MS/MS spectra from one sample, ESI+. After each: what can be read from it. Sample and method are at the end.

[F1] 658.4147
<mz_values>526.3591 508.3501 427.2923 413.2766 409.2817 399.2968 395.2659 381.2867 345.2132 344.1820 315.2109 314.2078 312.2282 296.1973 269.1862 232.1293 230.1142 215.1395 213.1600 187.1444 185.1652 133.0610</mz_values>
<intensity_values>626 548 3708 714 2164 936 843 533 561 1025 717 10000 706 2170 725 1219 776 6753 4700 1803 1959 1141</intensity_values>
<annotation>"C26H48N5O6+" "" "" "" "" "C20H39N4O4+" "" "C20H37N4O3+" "C15H29N4O5+" "" "" "C15H28N3O4+" "C16H30N3O3+" "C15H26N3O3+" "C14H25N2O3+" "C9H18N3O4+" "" "C10H19N2O3+" "C11H21N2O2+" "C9H19N2O2+" "C10H21N2O+" "C4H9N2O3+"</annotation>
Result: Likely formula C30H55N7O9 ([M+H]+, ion C30H56N7O9+). (p = 1.00). Retention 177 s.

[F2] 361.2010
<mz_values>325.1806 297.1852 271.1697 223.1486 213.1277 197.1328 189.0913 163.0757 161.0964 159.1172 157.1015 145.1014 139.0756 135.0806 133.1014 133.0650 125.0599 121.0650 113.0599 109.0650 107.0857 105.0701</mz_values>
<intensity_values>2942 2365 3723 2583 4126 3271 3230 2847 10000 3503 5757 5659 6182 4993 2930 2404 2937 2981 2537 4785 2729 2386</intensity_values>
<annotation>"C21H25O3+ loss of 2 H2O" "C20H25O2+ loss of CH2O2 + H2O" "C18H23O2+ loss of C3H6O3" "C17H19+" "C15H17O+" "C15H17+" "C12H13O2+" "C10H11O2+" "C11H13O+" "C12H15+" "C12H13+" "C11H13+" "C8H11O2+" "C9H11O+" "C10H13+" "C9H9O+" "C7H9O2+" "C8H9O+" "C6H9O2+" "C7H9O+" "C8H11+" "C8H9+"</annotation>
Result: Composition C21H29O5+; not identified further. (p = 1.00). Retention 207 s.

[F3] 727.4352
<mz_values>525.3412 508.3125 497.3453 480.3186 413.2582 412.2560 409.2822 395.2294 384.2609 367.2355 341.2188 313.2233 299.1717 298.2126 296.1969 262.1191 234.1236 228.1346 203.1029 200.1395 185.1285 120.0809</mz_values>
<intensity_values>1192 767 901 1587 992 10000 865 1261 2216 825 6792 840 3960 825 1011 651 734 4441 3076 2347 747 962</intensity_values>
<annotation>"" "" "" "" "" "" "C21H37N4O4+" "" "" "" "" "C15H29N4O3+" "C13H23N4O4+" "C15H28N3O3+" "C15H26N3O3+" "C13H16N3O3+" "C12H16N3O2+" "C10H18N3O3+" "C8H15N2O4+" "C9H18N3O2+" "C9H17N2O2+" "C8H10N+"</annotation>
Result: Likely formula C33H58N8O10 ([M+H]+, ion C33H59N8O10+). Likely class: Polypeptides. (p = 0.97). Retention 202 s.

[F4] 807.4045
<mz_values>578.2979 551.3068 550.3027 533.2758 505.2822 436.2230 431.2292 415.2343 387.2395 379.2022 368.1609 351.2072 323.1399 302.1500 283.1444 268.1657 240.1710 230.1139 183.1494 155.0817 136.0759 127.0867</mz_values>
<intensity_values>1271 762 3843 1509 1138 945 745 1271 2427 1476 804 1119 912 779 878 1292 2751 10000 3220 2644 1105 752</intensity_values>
<annotation>"" "" "" "" "" "C25H30N3O4+" "" "" "" "C23H27N2O3+" "" "C22H27N2O2+" "C19H19N2O3+" "C16H20N3O3+" "C17H19N2O2+" "C13H22N3O3+" "C12H22N3O2+" "C9H16N3O4+" "C10H19N2O+" "C7H11N2O2+" "C8H10NO+" "C6H11N2O+"</annotation>
Result: Likely formula C40H54N8O10 ([M+H]+, ion C40H55N8O10+). (p = 0.96). Retention 193 s.

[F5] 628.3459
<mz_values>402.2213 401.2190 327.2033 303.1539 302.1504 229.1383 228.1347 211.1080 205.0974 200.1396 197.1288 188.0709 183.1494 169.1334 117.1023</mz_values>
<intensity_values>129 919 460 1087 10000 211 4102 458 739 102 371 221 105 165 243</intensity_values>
<annotation>"" "C21H29N4O4+" "C15H27N4O4+" "" "C16H20N3O3+" "" "C10H18N3O3+" "C10H15N2O3+" "C11H13N2O2+" "" "" "" "" "" ""</annotation>
Result: Likely formula C31H45N7O7 ([M+H]+, ion C31H46N7O7+). (p = 0.99). Retention 206 s.
Candidates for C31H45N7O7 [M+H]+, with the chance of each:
  CC(C)C(N)C(=O)NC(CCC(N)=O)C(=O)NC(C(=O)N1CCCC1C(=O)NC(Cc1c[nH]c2ccccc12)C(=O)O)C(C)C (in silico) 14%
  other 86%

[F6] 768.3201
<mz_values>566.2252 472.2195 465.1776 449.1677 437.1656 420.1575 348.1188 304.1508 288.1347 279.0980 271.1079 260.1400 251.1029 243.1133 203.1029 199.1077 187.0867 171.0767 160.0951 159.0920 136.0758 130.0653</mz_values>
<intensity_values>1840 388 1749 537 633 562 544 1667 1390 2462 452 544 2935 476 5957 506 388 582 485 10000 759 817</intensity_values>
<annotation>"" "" "" "C20H25N4O8+" "" "" "C16H18N3O6+" "" "C15H18N3O3+" "C13H15N2O5+" "C15H15N2O3+" "C14H18N3O2+" "C12H15N2O4+" "C14H15N2O2+" "C8H15N2O4+" "C9H15N2O3+" "" "C7H11N2O3+" "" "C10H11N2+" "C8H10NO+" "C9H8N+"</annotation>
Result: Likely formula C36H45N7O12 ([M+H]+, ion C36H46N7O12+). Likely class: Polypeptides. (p = 1.00). Retention 167 s.
Candidates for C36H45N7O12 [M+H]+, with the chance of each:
  CC(O)C(NC(=O)C(Cc1c[nH]c2ccccc12)NC(=O)C(Cc1ccc(O)cc1)NC(=O)C(N)CC(=O)O)C(=O)N1CCCC1C(=O)NC(CO)C(=O)O (in silico) 10%
  other 90%

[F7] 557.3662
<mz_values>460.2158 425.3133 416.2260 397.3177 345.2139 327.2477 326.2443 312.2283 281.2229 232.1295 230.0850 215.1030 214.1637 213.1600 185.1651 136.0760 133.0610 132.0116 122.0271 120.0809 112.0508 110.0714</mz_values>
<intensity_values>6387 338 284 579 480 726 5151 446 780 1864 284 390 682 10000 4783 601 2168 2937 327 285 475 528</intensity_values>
<annotation>"" "" "" "C21H41N4O3+" "C15H29N4O5+" "" "C17H32N3O3+" "C16H30N3O3+" "C16H29N2O2+" "C9H18N3O4+" "" "" "" "C11H21N2O2+" "C10H21N2O+" "C8H10NO+" "C4H9N2O3+" "" "" "" "C4H6N3O+" "C5H8N3+"</annotation>
Result: Likely formula C26H48N6O7 ([M+H]+, ion C26H49N6O7+). (p = 0.98). Retention 165 s.

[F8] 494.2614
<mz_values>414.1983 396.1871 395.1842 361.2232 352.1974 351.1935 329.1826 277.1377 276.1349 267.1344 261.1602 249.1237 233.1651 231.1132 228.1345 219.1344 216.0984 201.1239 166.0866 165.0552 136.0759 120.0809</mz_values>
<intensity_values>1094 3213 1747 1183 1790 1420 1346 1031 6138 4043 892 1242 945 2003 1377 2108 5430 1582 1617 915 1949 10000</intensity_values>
<annotation>"C17H28N5O7+ loss of C6H8" "C17H26N5O6+ loss of C6H10O" "C22H25N3O4+•" "" "C16H26N5O4+" "C21H25N3O2+•" "C14H25N4O5+" "" "C14H18N3O3+" "C13H19N2O4+" "C15H21N2O2+" "C13H17N2O3+" "C14H21N2O+" "C13H15N2O2+" "C10H18N3O3+" "C9H19N2O4+" "C8H14N3O4+" "C9H17N2O3+" "C9H12NO2+" "C9H9O3+" "C8H10NO+" "C8H10N+"</annotation>
Result: Likely formula C23H35N5O7 ([M+H]+, ion C23H36N5O7+). (p = 0.94). Retention 161 s.

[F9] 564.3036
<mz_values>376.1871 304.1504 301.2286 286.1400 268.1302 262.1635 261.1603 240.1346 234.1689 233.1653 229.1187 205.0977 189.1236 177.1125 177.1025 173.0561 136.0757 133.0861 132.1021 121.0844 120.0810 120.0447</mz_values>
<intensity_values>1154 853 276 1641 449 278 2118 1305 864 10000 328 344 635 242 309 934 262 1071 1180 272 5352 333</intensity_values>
<annotation>"C19H26N3O5+" "C12H22N3O6+" "" "C12H20N3O5+" "C12H18N3O4+" "" "C15H21N2O2+" "C11H18N3O3+" "" "C14H21N2O+" "" "" "C8H17N2O3+" "" "" "C6H9N2O4+" "" "" "C6H14NO2+" "" "C8H10N+" ""</annotation>
Result: Likely formula C27H41N5O8 ([M+H]+, ion C27H42N5O8+). Likely class: Polypeptides. (p = 0.99). Retention 200 s.

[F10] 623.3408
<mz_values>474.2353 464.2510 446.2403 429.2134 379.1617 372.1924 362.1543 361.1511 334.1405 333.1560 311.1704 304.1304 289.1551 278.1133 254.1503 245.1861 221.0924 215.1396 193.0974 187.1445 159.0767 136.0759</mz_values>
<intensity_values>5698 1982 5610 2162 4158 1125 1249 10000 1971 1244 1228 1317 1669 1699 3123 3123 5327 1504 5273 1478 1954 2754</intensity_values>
<annotation>"C23H32N5O6+" "C22H34N5O6+" "" "" "C17H23N4O6+" "C20H26N3O4+" "" "" "C16H20N3O5+" "" "C13H27O8+" "C15H18N3O4+" "C16H21N2O3+" "C13H16N3O4+" "C12H20N3O3+" "C12H25N2O3+" "C11H13N2O3+" "C10H19N2O3+" "C10H13N2O2+" "C9H19N2O2+" "C6H11N2O3+" "C8H10NO+"</annotation>
Result: Likely formula C29H46N6O9 ([M+H]+, ion C29H47N6O9+). Likely class: Polypeptides. (p = 0.95). Retention 187 s.

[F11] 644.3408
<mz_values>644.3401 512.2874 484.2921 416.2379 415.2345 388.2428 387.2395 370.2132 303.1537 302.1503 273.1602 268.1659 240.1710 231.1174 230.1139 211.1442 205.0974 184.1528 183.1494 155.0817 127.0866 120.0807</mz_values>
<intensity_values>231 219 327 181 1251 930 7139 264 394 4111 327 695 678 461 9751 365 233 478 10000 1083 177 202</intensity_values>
<annotation>"precursor" "" "" "" "" "" "" "" "" "C16H20N3O3+" "" "C13H22N3O3+" "C12H22N3O2+" "" "C9H16N3O4+" "" "" "" "C10H19N2O+" "C7H11N2O2+" "" ""</annotation>
Result: Likely formula C31H45N7O8 ([M+H]+, ion C31H46N7O8+). Likely class: Polypeptides. (p = 0.98). Retention 175 s.

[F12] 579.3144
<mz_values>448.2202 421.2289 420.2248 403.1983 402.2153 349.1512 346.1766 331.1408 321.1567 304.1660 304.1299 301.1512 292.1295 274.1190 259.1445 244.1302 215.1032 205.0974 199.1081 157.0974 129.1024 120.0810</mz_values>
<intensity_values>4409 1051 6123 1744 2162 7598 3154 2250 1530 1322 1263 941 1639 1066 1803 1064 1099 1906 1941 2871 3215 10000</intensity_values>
<annotation>"C21H30N5O6+" "" "C20H30N5O5+" "C20H27N4O5+" "" "C16H21N4O5+" "C18H24N3O4+" "C16H19N4O4+" "C15H21N4O4+" "C16H22N3O3+" "C15H18N3O4+" "C12H21N4O5+" "C14H18N3O4+" "C14H16N3O3+" "C15H19N2O2+" "C10H18N3O4+" "" "C11H13N2O2+" "C9H15N2O3+" "C7H13N2O2+" "C6H13N2O+" "C8H10N+"</annotation>
Result: Likely formula C27H42N6O8 ([M+H]+, ion C27H43N6O8+). Likely class: Polypeptides. (p = 0.99). Retention 205 s.

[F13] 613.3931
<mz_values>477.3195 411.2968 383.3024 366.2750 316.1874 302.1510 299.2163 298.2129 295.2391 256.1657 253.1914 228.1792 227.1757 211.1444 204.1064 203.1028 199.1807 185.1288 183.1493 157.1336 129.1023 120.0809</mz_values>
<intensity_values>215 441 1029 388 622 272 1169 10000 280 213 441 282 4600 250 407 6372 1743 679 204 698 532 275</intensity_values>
<annotation>"" "" "C20H39N4O3+" "" "C14H26N3O5+" "" "" "C15H28N3O3+" "" "" "C14H25N2O2+" "" "C12H23N2O2+" "" "" "C8H15N2O4+" "C11H23N2O+" "C9H17N2O2+" "" "C8H17N2O+" "C6H13N2O+" ""</annotation>
Result: Likely formula C29H52N6O8 ([M+H]+, ion C29H53N6O8+). Likely class: Polypeptides. (p = 0.99). Retention 187 s.

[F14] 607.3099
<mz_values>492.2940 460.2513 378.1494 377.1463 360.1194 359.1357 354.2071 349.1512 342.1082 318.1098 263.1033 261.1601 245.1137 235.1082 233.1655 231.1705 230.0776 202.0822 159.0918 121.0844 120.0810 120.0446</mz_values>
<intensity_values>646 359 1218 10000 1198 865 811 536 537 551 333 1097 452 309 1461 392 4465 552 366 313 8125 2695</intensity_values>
<annotation>"" "" "" "C17H21N4O6+" "C17H18N3O6+" "C17H19N4O5+" "C22H28NO3+" "C16H21N4O5+" "C17H16N3O5+" "" "" "C15H21N2O2+" "C10H17N2O5+" "" "C14H21N2O+" "" "C8H12N3O5+" "C7H12N3O4+" "" "" "C8H10N+" "C7H6NO+"</annotation>
Result: Likely formula C28H42N6O9 ([M+H]+, ion C28H43N6O9+). (p = 0.97). Retention 198 s.

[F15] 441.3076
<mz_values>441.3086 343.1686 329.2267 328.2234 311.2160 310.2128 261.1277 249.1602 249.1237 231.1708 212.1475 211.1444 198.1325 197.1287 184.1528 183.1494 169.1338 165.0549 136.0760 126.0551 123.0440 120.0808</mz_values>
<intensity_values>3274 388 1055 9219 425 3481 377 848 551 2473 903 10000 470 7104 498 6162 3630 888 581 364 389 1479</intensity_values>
<annotation>"precursor" "" "" "C16H30N3O4+" "" "C16H28N3O3+" "" "C14H21N2O2+" "" "C11H23N2O3+" "" "C11H19N2O2+" "" "C10H17N2O2+" "" "C10H19N2O+" "C9H17N2O+" "C9H9O3+" "C8H10NO+" "" "" "C8H10N+"</annotation>
Result: Likely formula C22H40N4O5 ([M+H]+, ion C22H41N4O5+). (p = 0.98). Retention 194 s.

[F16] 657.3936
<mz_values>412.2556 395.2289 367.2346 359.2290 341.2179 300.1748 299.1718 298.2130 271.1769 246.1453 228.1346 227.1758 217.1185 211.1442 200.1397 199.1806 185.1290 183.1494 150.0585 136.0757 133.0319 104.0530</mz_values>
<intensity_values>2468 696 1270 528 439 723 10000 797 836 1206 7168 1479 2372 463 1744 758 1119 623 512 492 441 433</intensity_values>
<annotation>"" "" "C18H31N4O4+" "C16H31N4O5+" "" "" "C13H23N4O4+" "C15H28N3O3+" "C12H23N4O3+" "C10H20N3O4+" "C10H18N3O3+" "C12H23N2O2+" "C9H17N2O4+" "C11H19N2O2+" "C9H18N3O2+" "C11H23N2O+" "C9H17N2O2+" "C10H19N2O+" "" "C8H10NO+" "" ""</annotation>
Result: Likely formula C29H52N8O9 ([M+H]+, ion C29H53N8O9+). Likely class: Carboxylic acids and derivatives. (p = 0.99). Retention 190 s.

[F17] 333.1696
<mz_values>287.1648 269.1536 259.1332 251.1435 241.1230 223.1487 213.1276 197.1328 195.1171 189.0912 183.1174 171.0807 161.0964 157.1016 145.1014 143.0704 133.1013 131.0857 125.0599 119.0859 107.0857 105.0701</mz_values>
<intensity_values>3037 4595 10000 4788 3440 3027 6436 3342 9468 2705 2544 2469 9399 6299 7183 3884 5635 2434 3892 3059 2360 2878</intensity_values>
<annotation>"C18H23O3+ loss of CH2O2" "C18H21O2+ loss of CH2O2 + H2O" "C16H19O3+ loss of C3H6O2" "C18H19O+ loss of CH6O4" "C16H17O2+ loss of C3H8O3" "C17H19+" "C15H17O+" "C15H17+" "C15H15+" "C12H13O2+" "C14H15+" "C12H11O+" "C11H13O+" "C12H13+" "C11H13+" "C7H11O3+" "C10H13+" "C10H11+" "C7H9O2+" "C9H11+" "C8H11+" "C8H9+"</annotation>
Result: Composition C19H25O5+; not identified further. (p = 1.00). Retention 203 s.

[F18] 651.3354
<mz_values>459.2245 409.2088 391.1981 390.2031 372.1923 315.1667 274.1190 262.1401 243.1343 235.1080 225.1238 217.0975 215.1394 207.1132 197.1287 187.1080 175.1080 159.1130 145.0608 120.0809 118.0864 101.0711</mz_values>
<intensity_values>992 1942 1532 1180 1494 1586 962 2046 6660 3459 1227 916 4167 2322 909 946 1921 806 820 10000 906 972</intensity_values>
<annotation>"" "" "" "C20H28N3O5+" "C20H26N3O4+" "C13H23N4O5+" "C14H16N3O3+" "C10H20N3O5+" "C11H19N2O4+" "C12H15N2O3+" "C11H17N2O3+" "C12H13N2O2+" "C10H19N2O3+" "C11H15N2O2+" "C10H17N2O2+" "C8H15N2O3+" "C7H15N2O3+" "C7H15N2O2+" "C5H9N2O3+" "C8H10N+" "C5H12NO2+" "C4H9N2O+"</annotation>
Result: Likely formula C30H46N6O10 ([M+H]+, ion C30H47N6O10+). Likely class: Polypeptides. (p = 1.00). Retention 196 s.

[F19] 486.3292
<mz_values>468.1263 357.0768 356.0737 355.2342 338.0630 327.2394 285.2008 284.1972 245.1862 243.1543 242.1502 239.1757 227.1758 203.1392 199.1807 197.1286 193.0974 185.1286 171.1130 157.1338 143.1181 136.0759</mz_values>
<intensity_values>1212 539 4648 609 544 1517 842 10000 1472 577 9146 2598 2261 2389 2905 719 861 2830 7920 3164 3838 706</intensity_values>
<annotation>"" "" "" "C17H31N4O4+" "" "C16H31N4O3+" "" "C14H26N3O3+" "C12H25N2O3+" "" "C11H20N3O3+" "C13H23N2O2+" "C12H23N2O2+" "C9H19N2O3+" "C11H23N2O+" "C10H17N2O2+" "C10H13N2O2+" "C9H17N2O2+" "C8H15N2O2+" "C8H17N2O+" "C7H15N2O+" "C8H10NO+"</annotation>
Result: Likely formula C23H43N5O6 ([M+H]+, ion C23H44N5O6+). (p = 0.99). Retention 186 s.

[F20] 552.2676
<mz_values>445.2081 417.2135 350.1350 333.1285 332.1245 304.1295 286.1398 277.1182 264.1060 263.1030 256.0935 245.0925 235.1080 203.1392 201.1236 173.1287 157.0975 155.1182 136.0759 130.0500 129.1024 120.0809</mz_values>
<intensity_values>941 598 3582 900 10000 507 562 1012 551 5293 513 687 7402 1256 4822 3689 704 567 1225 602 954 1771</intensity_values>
<annotation>"C22H29N4O6+" "" "C16H20N3O6+" "" "C16H18N3O5+" "C15H18N3O4+" "C12H20N3O5+" "C14H17N2O4+" "" "C13H15N2O4+" "C10H14N3O5+" "C13H13N2O3+" "C12H15N2O3+" "C9H19N2O3+" "C9H17N2O3+" "C8H17N2O2+" "C7H13N2O2+" "C8H15N2O+" "C8H10NO+" "C5H8NO3+" "C6H13N2O+" "C8H10N+"</annotation>
Result: Likely formula C25H37N5O9 ([M+H]+, ion C25H38N5O9+). Likely class: Polypeptides. (p = 1.00). Retention 178 s.

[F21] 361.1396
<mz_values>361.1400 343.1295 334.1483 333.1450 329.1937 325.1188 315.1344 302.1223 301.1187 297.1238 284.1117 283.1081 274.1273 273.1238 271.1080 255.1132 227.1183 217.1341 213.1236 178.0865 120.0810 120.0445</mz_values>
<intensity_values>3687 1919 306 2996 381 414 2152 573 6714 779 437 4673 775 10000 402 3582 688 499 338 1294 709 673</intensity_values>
<annotation>"precursor" "C18H19N2O5+ loss of H2O" "" "C17H21N2O5+ loss of CO" "" "C18H17N2O4+ loss of 2 H2O" "C17H19N2O4+ loss of CH2O2" "" "C16H17N2O4+ loss of C2H4O2" "C17H17N2O3+ loss of CH2O2 + H2O" "" "C16H15N2O3+ loss of C2H6O3" "" "C15H17N2O3+ loss of C3H4O3" "C15H15N2O3+ loss of C3H6O3" "C15H15N2O2+" "C14H15N2O+" "C13H17N2O+" "" "C10H12NO2+" "C8H10N+" "C7H6NO+"</annotation>
Result: Likely formula C18H20N2O6 ([M+H]+, ion C18H21N2O6+). (p = 0.96). Retention 169 s.
Candidates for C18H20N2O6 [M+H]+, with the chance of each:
  CC1=C(CCC(=O)O)C(=Cc2[nH]c(C=O)c(C)c2CCC(=O)O)NC1=O (in silico) 9%
  Cc1c(-c2[nH]c(C=O)c(CCC(=O)O)c2C)[nH]c(C=O)c1CCC(=O)O (in silico) 3%
  Cc1c(C=O)[nH]c(-c2[nH]c(C=O)c(C)c2CCC(=O)O)c1CCC(=O)O (in silico) 3%
  other 85%

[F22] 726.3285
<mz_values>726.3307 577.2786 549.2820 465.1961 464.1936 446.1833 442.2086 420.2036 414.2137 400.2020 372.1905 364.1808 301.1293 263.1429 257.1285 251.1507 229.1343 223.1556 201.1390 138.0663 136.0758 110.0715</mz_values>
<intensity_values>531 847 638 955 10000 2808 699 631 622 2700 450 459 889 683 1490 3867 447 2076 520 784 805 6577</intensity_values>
<annotation>"precursor" "" "" "" "" "" "" "" "" "" "C12H30N5O6S+" "" "" "" "" "C12H19N4O2+" "C14H17N2O+" "C11H19N4O+" "C13H17N2+" "C6H8N3O+" "C8H10NO+" "C5H8N3+"</annotation>
Result: Likely formula C35H47N7O8S ([M+H]+, ion C35H48N7O8S+). Likely class: Polypeptides. (p = 0.99). Retention 166 s.

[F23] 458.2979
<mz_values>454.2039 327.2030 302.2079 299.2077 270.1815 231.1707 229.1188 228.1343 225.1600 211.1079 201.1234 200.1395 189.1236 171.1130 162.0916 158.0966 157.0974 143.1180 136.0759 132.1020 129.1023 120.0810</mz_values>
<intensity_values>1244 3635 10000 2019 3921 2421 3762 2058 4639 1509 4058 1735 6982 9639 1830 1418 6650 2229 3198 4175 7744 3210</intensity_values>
<annotation>"" "C15H27N4O4+" "C14H28N3O4+" "C14H27N4O3+" "C13H24N3O3+" "C11H23N2O3+" "C10H17N2O4+" "C10H18N3O3+" "C12H21N2O2+" "C10H15N2O3+" "C9H17N2O3+" "C9H18N3O2+" "C8H17N2O3+" "C8H15N2O2+" "C10H12NO+" "C11H12N+" "C7H13N2O2+" "C7H15N2O+" "C8H10NO+" "C6H14NO2+" "C6H13N2O+" "C8H10N+"</annotation>
Result: Likely formula C21H39N5O6 ([M+H]+, ion C21H40N5O6+). (p = 0.94). Retention 186 s.

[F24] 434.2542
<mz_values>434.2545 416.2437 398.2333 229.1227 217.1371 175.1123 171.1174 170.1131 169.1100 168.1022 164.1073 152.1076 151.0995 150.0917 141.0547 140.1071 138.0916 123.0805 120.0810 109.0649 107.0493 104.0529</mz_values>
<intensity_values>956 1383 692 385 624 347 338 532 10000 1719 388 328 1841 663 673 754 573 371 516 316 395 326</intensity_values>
<annotation>"precursor" "C24H34NO5+ loss of H2O" "C24H32NO4+ loss of 2 H2O" "" "" "" "" "" "" "C9H14NO2+" "" "" "C9H13NO+•" "C9H12NO+" "C7H9O3+" "C8H14NO+" "C8H12NO+" "" "C8H10N+" "" "" ""</annotation>
Result: Tentative composition C24H36NO6+. (p = 0.72). Retention 166 s.

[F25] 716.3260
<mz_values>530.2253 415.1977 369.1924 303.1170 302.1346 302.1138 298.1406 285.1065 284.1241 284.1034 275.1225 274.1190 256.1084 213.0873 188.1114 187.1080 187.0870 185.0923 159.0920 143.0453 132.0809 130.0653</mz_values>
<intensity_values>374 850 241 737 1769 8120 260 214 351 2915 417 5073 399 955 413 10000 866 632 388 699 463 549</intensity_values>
<annotation>"" "" "" "" "C12H20N3O6+" "C15H16N3O4+" "" "" "" "C15H14N3O3+" "" "C14H16N3O3+" "" "C9H13N2O4+" "" "C8H15N2O3+" "C11H11N2O+" "C8H13N2O3+" "" "C5H7N2O3+" "C9H10N+" "C9H8N+"</annotation>
Result: Likely formula C33H45N7O11 ([M+H]+, ion C33H46N7O11+). Likely class: Polypeptides. (p = 1.00). Retention 200 s.

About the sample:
Organism: Lysobacter sp. YR284
Instrument: Q Exactive
Preparation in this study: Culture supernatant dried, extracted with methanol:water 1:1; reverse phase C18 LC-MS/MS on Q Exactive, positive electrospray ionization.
Sample: strain: Lysobacter sp. YR284; material: culture supernatant; extract: methanol-water (1:1); method: C18 reverse phase, positive mode, Q Exactive; medium: R2A
Title: Populus trees 153 microbial isolates
